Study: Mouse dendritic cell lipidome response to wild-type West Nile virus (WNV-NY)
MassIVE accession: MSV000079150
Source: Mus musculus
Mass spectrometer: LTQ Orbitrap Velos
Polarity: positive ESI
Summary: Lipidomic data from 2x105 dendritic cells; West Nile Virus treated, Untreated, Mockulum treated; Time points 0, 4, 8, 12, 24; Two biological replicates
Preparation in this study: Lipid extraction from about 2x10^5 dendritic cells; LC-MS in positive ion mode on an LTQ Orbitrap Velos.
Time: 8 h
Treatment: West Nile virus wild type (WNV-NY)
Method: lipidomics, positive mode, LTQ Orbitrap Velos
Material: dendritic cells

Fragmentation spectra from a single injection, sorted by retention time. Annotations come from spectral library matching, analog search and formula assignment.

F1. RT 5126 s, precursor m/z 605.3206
strong (>30%): 215.144 [C15H19O+] 271.207 [C19H27O+] 279.116 [C15H20O3P+] 335.179 [C19H28O3P+] 605.319 [precursor]
medium (5-30%): 159.081 [C11H11O+] 193.042 213.165 [C16H21+] 223.053 [C11H12O3P+] 241.064 243.176 [C17H23O+] 297.127 343.088 361.098 493.193 549.259
weak (<5%): 215.085 417.159
Identity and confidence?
Level 2: Bis (2,4-di-tert-butylphenyl) pentaerythritol diphosphite | C33H50O6P2 | [M+H]+ | CC(C)(C)c1ccc(OP2OCC3(CO2)COP(Oc2ccc(C(C)(C)C)cc2C(C)(C)C)OC3)c(C(C)(C)C)c1

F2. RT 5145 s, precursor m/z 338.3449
strong (>30%): 303.307 [C22H39+ (H2O + NH3 lost)] 321.317 [C22H41O+ (NH3 lost)] 338.344 [precursor]
medium (5-30%): 95.086 [C7H11+] 97.102 [C7H13+] 100.077 [C5H10NO+] 109.102 [C8H13+] 111.081 [C7H11O+] 111.118 [C8H15+] 114.092 [C6H12NO+] 121.102 [C9H13+] 123.118 [C9H15+] 128.108 [C7H14NO+] 135.118 [C10H15+] 142.124 [C8H16NO+] 149.133 [C11H17+] 156.140 [C9H18NO+] 163.149 [C12H19+]
Which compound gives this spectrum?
Ion C22H44NO+, likely [M+H]+ of C22H43NO; structure open.

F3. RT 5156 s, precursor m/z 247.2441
strong (>30%): 247.244 [precursor]
medium (5-30%): 121.102 [C9H13+] 135.118 [C10H15+] 149.133 [C11H17+ (C7H14 lost)] 163.149 [C12H19+ (C6H12 lost)] 177.165 [C13H21+ (C5H10 lost)]
weak (<5%): 93.071 [C7H9+] 95.086 [C7H11+] 97.102 [C7H13+] 107.086 [C8H11+] 109.102 [C8H13+] 123.118 [C9H15+] 124.088 137.133 [C10H17+] 151.149 [C11H19+ (C7H12 lost)] 165.165 [C12H21+ (C6H10 lost)] 191.181 [C14H23+ (C4H8 lost)] 205.197 [C15H25+ (C3H6 lost)]
Best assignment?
Composition C18H31+; not identified further.

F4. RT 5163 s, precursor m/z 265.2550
strong (>30%): 265.255 [precursor]
medium (5-30%): 95.086 [C7H11+] 97.102 [C7H13+] 109.102 [C8H13+] 111.118 [C8H15+] 121.102 [C9H13+] 123.118 [C9H15+] 135.118 [C10H15+] 149.134 [C11H17+] 247.244 [C18H31+ (H2O lost)]
weak (<5%): 97.066 [C6H9O+] 107.086 [C8H11+] 111.081 [C7H11O+] 125.097 [C8H13O+] 137.133 [C10H17+] 139.113 [C9H15O+] 151.149 [C11H19+] 163.149 [C12H19+]
Which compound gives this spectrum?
Composition C18H33O+; not identified further. Class: Fatty Acyls.

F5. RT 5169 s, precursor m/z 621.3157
strong (>30%): 509.189 [C25H35O7P2+] 621.315 [precursor]
medium (5-30%): 215.145 [C15H19O+] 223.054 [C11H12O3P+] 271.208 [C19H27O+] 279.117 [C15H20O3P+] 335.180 [C19H28O3P+] 433.158 [C19H31O7P2+] 453.126 [C21H27O7P2+] 565.252 [C29H43O7P2+ (C4H8 lost)]
weak (<5%): 147.118 [C11H15+] 159.082 [C11H11O+] 193.043 213.165 [C16H21+] 241.197 [C18H25+] 243.176 [C17H23O+] 377.094 [C15H23O7P2+] 427.067
Annotation?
Ion C33H51O7P2+, likely [M+H]+ of C33H50O7P2; structure open.
Ranked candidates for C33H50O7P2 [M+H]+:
- 0.30 CC(C)(C)c1ccc(OP2OCC3(CO2)COP(=O)(Oc2ccc(C(C)(C)C)cc2C(C)(C)C)OC3)c(C(C)(C)C)c1
- 0.04 CC(C)(C)c1ccc(OP2(=O)OCC3(CO2)COP(=O)(c2ccc(C(C)(C)C)cc2C(C)(C)C)OC3)c(C(C)(C)C)c1 (in silico)
- 0.66 other

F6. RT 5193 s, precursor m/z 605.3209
strong (>30%): 271.207 [C19H27O+] 279.116 [C15H20O3P+] 335.179 [C19H28O3P+] 605.319 [precursor]
medium (5-30%): 159.081 [C11H11O+] 193.043 213.165 [C16H21+] 215.144 [C15H19O+] 223.053 [C11H12O3P+] 241.064 243.176 [C17H23O+] 297.127 343.089 493.192
weak (<5%): 121.102 215.085 361.101 549.258
What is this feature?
[M+H]+, C33H50O6P2, CC(C)(C)c1ccc(OP2OCC3(CO2)COP(Oc2ccc(C(C)(C)C)cc2C(C)(C)C)OC3)c(C(C)(C)C)c1, Bis (2,4-di-tert-butylphenyl) pentaerythritol diphosphite [level 2]

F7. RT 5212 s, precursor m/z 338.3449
strong (>30%): 303.307 [C22H39+ (H2O + NH3 lost)] 321.318 [C22H41O+ (NH3 lost)] 338.344 [precursor]
medium (5-30%): 95.086 [C7H11+] 97.102 [C7H13+] 100.077 [C5H10NO+] 109.102 [C8H13+] 111.082 [C7H11O+] 111.118 [C8H15+] 114.092 [C6H12NO+] 121.102 [C9H13+] 123.118 [C9H15+] 128.108 [C7H14NO+] 135.118 [C10H15+] 142.124 [C8H16NO+] 149.134 [C11H17+] 163.150 [C12H19+] 177.165 [C13H21+]
What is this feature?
Ion C22H44NO+, likely [M+H]+ of C22H43NO; structure open. Class: Fatty Acyls.

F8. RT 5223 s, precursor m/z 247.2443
strong (>30%): 247.244 [precursor]
medium (5-30%): 121.102 [C9H13+] 135.118 [C10H15+] 149.133 [C11H17+ (C7H14 lost)] 163.149 [C12H19+ (C6H12 lost)] 177.165 [C13H21+ (C5H10 lost)]
weak (<5%): 93.071 [C7H9+] 95.086 [C7H11+] 97.102 [C7H13+] 107.086 [C8H11+] 109.102 [C8H13+] 123.118 [C9H15+] 124.088 137.133 [C10H17+] 151.149 [C11H19+ (C7H12 lost)] 165.165 [C12H21+ (C6H10 lost)] 191.181 [C14H23+ (C4H8 lost)] 205.196 [C15H25+ (C3H6 lost)]
What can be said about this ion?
Composition C18H31+; not identified further.

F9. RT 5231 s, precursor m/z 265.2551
strong (>30%): 265.255 [precursor]
medium (5-30%): 95.086 [C7H11+] 97.066 [C6H9O+] 97.102 [C7H13+] 109.102 [C8H13+] 111.081 [C7H11O+] 111.118 [C8H15+] 121.102 [C9H13+] 123.118 [C9H15+] 135.118 [C10H15+] 149.133 [C11H17+] 247.244 [C18H31+ (H2O lost)]
weak (<5%): 107.086 [C8H11+] 125.097 [C8H13O+] 137.133 [C10H17+] 139.113 [C9H15O+] 151.149 [C11H19+] 163.149 [C12H19+]
Best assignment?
Composition C18H33O+; not identified further. Class: Fatty Acyls.

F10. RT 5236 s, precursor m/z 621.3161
strong (>30%): 509.189 [C25H35O7P2+] 621.315 [precursor]
medium (5-30%): 213.165 [C16H21+] 215.144 [C15H19O+] 223.053 [C11H12O3P+] 271.208 [C19H27O+] 279.116 [C15H20O3P+] 335.179 [C19H28O3P+] 433.157 [C19H31O7P2+] 453.126 [C21H27O7P2+] 565.252 [C29H43O7P2+ (C4H8 lost)]
weak (<5%): 147.118 [C11H15+] 159.082 [C11H11O+] 193.043 243.176 [C17H23O+] 297.127 [C15H22O4P+] 377.094 [C15H23O7P2+] 427.067
What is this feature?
Ion C33H51O7P2+, likely [M+H]+ of C33H50O7P2; structure open.
Ranked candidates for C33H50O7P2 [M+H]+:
- 0.30 CC(C)(C)c1ccc(OP2OCC3(CO2)COP(=O)(Oc2ccc(C(C)(C)C)cc2C(C)(C)C)OC3)c(C(C)(C)C)c1
- 0.04 CC(C)(C)c1ccc(OP2(=O)OCC3(CO2)COP(=O)(c2ccc(C(C)(C)C)cc2C(C)(C)C)OC3)c(C(C)(C)C)c1 (in silico)
- 0.66 other

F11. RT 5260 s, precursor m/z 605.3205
strong (>30%): 215.144 [C15H19O+] 271.207 [C19H27O+] 279.116 [C15H20O3P+] 335.179 [C19H28O3P+] 605.319 [precursor]
medium (5-30%): 159.081 [C11H11O+] 193.042 213.165 [C16H21+] 223.053 [C11H12O3P+] 241.064 243.176 [C17H23O+] 297.126 343.087 361.097 493.192 549.255
weak (<5%): 353.190 399.150
What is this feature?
Bis (2,4-di-tert-butylphenyl) pentaerythritol diphosphite, C33H50O6P2, [M+H]+, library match (level 2). SMILES c1c(C(C)(C)C)ccc(OP2OCC3(COP(Oc4ccc(C(C)(C)C)cc4C(C)(C)C)OC3)CO2)c1C(C)(C)C No standard was run, so an isomer is possible.

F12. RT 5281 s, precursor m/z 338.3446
strong (>30%): 95.086 [C7H11+] 97.102 [C7H13+] 111.118 [C8H15+] 114.092 [C6H12NO+] 135.118 [C10H15+] 149.133 [C11H17+] 303.307 [C22H39+ (H2O + NH3 lost)] 321.317 [C22H41O+ (NH3 lost)] 338.344 [precursor]
medium (5-30%): 100.076 [C5H10NO+] 109.102 [C8H13+] 111.081 [C7H11O+] 121.102 [C9H13+] 123.118 [C9H15+] 125.097 [C8H13O+] 128.108 [C7H14NO+] 142.124 [C8H16NO+] 163.149 [C12H19+]
What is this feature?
Lipid FA 22:1 amide (C22H43NO, [M+H]+); chains and positions are not fixed.

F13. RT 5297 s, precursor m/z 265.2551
strong (>30%): 265.254 [precursor]
medium (5-30%): 95.086 [C7H11+] 97.102 [C7H13+] 109.102 [C8H13+] 111.081 [C7H11O+] 111.118 [C8H15+] 121.102 [C9H13+] 135.118 [C10H15+] 149.133 [C11H17+] 247.244 [C18H31+ (H2O lost)]
weak (<5%): 97.066 [C6H9O+] 123.118 [C9H15+] 125.097 [C8H13O+] 137.134 [C10H17+] 151.149 [C11H19+] 163.149 [C12H19+] 165.165 [C12H21+] 177.165 [C13H21+ (C5H12O lost)]
What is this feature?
Composition C18H33O+; not identified further. Class: Fatty Acyls.

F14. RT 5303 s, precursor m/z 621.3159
strong (>30%): 509.189 [C25H35O7P2+] 621.315 [precursor]
medium (5-30%): 215.145 [C15H19O+] 223.054 [C11H12O3P+] 271.208 [C19H27O+] 279.117 [C15H20O3P+] 335.180 [C19H28O3P+] 433.158 [C19H31O7P2+] 453.126 [C21H27O7P2+] 565.253 [C29H43O7P2+ (C4H8 lost)]
weak (<5%): 147.118 [C11H15+] 159.082 [C11H11O+] 193.043 213.165 [C16H21+] 243.176 [C17H23O+] 377.095 [C15H23O7P2+] 397.063 [C17H19O7P2+] 427.067
Identity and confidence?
Ion C33H51O7P2+, likely [M+H]+ of C33H50O7P2; structure open.
Ranked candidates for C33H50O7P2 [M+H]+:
- 0.30 CC(C)(C)c1ccc(OP2OCC3(CO2)COP(=O)(Oc2ccc(C(C)(C)C)cc2C(C)(C)C)OC3)c(C(C)(C)C)c1
- 0.04 CC(C)(C)c1ccc(OP2(=O)OCC3(CO2)COP(=O)(c2ccc(C(C)(C)C)cc2C(C)(C)C)OC3)c(C(C)(C)C)c1 (in silico)
- 0.66 other

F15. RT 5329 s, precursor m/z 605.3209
strong (>30%): 215.144 [C15H19O+] 271.207 [C19H27O+] 279.116 [C15H20O3P+] 335.179 [C19H28O3P+] 605.319 [precursor]
medium (5-30%): 159.081 [C11H11O+] 193.043 213.165 [C16H21+] 223.053 [C11H12O3P+] 241.064 243.176 [C17H23O+] 297.127 343.088 361.099 493.195 549.257
weak (<5%): 281.133 399.150
Which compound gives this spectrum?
[M+H]+, C33H50O6P2, CC(C)(C)c1ccc(OP2OCC3(CO2)COP(Oc2ccc(C(C)(C)C)cc2C(C)(C)C)OC3)c(C(C)(C)C)c1, Bis (2,4-di-tert-butylphenyl) pentaerythritol diphosphite [level 2]

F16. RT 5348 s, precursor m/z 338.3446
strong (>30%): 95.086 [C7H11+] 97.102 [C7H13+] 109.102 [C8H13+] 111.118 [C8H15+] 114.092 [C6H12NO+] 135.118 [C10H15+] 303.307 [C22H39+ (H2O + NH3 lost)] 321.318 [C22H41O+ (NH3 lost)] 338.344 [precursor]
medium (5-30%): 100.076 [C5H10NO+] 111.081 [C7H11O+] 121.102 [C9H13+] 123.118 [C9H15+] 125.097 [C8H13O+] 128.108 [C7H14NO+] 142.124 [C8H16NO+] 149.133 [C11H17+] 163.149 [C12H19+]
Which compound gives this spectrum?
Lipid FA 22:1 amide (C22H43NO, [M+H]+); chains and positions are not fixed.

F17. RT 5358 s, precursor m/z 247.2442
strong (>30%): 247.244 [precursor]
medium (5-30%): 95.086 [C7H11+] 121.102 [C9H13+] 135.118 [C10H15+] 149.134 [C11H17+ (C7H14 lost)] 163.149 [C12H19+ (C6H12 lost)] 177.165 [C13H21+ (C5H10 lost)]
weak (<5%): 93.071 [C7H9+] 97.102 [C7H13+] 107.086 [C8H11+] 109.102 [C8H13+] 123.118 [C9H15+] 124.088 137.134 [C10H17+] 151.149 [C11H19+ (C7H12 lost)] 165.165 [C12H21+ (C6H10 lost)] 191.181 [C14H23+ (C4H8 lost)] 205.197 [C15H25+ (C3H6 lost)]
Annotation?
Composition C18H31+; not identified further.

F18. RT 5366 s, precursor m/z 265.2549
strong (>30%): 265.254 [precursor]
medium (5-30%): 95.086 [C7H11+] 97.066 [C6H9O+] 97.102 [C7H13+] 109.102 [C8H13+] 111.081 [C7H11O+] 111.118 [C8H15+] 121.102 [C9H13+] 123.118 [C9H15+] 135.118 [C10H15+] 149.133 [C11H17+] 163.149 [C12H19+] 247.244 [C18H31+ (H2O lost)]
weak (<5%): 107.086 [C8H11+] 125.097 [C8H13O+] 137.133 [C10H17+] 139.113 [C9H15O+] 151.149 [C11H19+]
Which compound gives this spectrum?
Composition C18H33O+; not identified further.

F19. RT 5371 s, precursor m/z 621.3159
strong (>30%): 509.190 [C25H35O7P2+] 621.315 [precursor]
medium (5-30%): 215.145 [C15H19O+] 223.054 [C11H12O3P+] 271.208 [C19H27O+] 279.117 [C15H20O3P+] 335.180 [C19H28O3P+] 433.158 [C19H31O7P2+] 453.127 [C21H27O7P2+] 565.253 [C29H43O7P2+ (C4H8 lost)]
weak (<5%): 147.118 [C11H15+] 159.082 [C11H11O+] 193.043 213.166 [C16H21+] 241.197 [C18H25+] 243.176 [C17H23O+] 377.095 [C15H23O7P2+] 427.067
What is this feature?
Ion C33H51O7P2+, likely [M+H]+ of C33H50O7P2; structure open.
Ranked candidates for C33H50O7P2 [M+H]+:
- 0.30 CC(C)(C)c1ccc(OP2OCC3(CO2)COP(=O)(Oc2ccc(C(C)(C)C)cc2C(C)(C)C)OC3)c(C(C)(C)C)c1
- 0.04 CC(C)(C)c1ccc(OP2(=O)OCC3(CO2)COP(=O)(c2ccc(C(C)(C)C)cc2C(C)(C)C)OC3)c(C(C)(C)C)c1 (in silico)
- 0.66 other

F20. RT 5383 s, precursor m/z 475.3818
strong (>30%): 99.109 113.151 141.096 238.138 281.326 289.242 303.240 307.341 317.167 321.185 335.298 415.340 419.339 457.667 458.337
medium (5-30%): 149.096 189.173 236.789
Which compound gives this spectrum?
No confident match or formula.

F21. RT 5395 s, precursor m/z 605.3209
strong (>30%): 215.145 [C15H19O+] 271.208 [C19H27O+] 279.116 [C15H20O3P+] 335.180 [C19H28O3P+] 605.320 [precursor]
medium (5-30%): 159.082 [C11H11O+] 193.042 213.165 [C16H21+] 223.053 [C11H12O3P+] 241.065 243.176 [C17H23O+] 297.127 343.087 361.099 493.195 549.262
weak (<5%): 121.102 281.131
Best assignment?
[M+H]+, C33H50O6P2, CC(C)(C)c1ccc(OP2OCC3(CO2)COP(Oc2ccc(C(C)(C)C)cc2C(C)(C)C)OC3)c(C(C)(C)C)c1, Bis (2,4-di-tert-butylphenyl) pentaerythritol diphosphite [level 2]
